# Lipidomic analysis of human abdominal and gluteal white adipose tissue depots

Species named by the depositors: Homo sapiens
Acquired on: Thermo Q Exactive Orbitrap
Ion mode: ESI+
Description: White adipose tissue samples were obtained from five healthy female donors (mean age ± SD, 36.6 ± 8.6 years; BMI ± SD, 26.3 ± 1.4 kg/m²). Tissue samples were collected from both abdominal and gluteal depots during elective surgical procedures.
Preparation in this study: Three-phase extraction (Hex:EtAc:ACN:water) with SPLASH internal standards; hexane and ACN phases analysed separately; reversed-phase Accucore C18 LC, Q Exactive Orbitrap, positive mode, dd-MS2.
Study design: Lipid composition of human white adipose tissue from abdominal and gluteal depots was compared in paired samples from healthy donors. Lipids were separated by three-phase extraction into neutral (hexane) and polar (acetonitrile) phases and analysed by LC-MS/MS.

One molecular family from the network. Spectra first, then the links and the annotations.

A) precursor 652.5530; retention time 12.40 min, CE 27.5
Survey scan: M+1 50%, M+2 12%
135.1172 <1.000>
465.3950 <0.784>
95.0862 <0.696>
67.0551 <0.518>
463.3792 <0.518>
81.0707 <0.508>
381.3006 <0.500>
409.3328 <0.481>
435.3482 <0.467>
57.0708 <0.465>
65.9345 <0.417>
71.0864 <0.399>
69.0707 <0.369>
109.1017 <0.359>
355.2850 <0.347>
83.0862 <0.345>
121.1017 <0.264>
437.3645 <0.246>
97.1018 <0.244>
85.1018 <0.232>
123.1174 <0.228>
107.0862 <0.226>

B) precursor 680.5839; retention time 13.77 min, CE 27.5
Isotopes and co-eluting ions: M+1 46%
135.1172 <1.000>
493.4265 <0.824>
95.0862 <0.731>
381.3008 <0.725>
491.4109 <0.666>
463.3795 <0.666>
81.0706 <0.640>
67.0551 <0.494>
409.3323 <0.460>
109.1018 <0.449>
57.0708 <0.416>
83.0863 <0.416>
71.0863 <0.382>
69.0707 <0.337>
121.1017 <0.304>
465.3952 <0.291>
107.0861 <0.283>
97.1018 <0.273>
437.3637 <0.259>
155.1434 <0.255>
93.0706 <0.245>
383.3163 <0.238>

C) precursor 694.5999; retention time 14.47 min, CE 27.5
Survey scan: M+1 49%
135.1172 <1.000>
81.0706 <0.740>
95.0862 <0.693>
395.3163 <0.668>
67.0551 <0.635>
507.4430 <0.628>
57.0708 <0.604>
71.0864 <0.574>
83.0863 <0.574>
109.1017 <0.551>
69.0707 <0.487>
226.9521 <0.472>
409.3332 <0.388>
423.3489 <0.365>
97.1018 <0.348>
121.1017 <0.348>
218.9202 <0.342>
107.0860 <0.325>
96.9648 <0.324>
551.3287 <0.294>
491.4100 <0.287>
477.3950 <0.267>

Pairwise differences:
A to B: +28.0310, +C2H4
B to C: +14.0159, +CH2

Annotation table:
B: Lipid: TG 38:2 (C41H74O6, [M+NH4]+). Only the total of carbons and double bonds is known.
A: Fragment formulas: 465.3950 C29H53O4+, 463.3792 C29H51O4+, 381.3006 C23H41O4+, 95.0862 C7H11+, 81.0707 C6H9+, 67.0551 C5H7+. Level 3: TG 36:2 | C39H70O6 | [M+NH4]+.
C: Fragments: 507.4430 C32H59O4+, 395.3163 C24H43O4+, 95.0862 C7H11+, 81.0706 C6H9+, 67.0551 C5H7+, 57.0708 C4H9+. Level 3: TG 39:2 | C42H76O6 | [M+NH4]+.
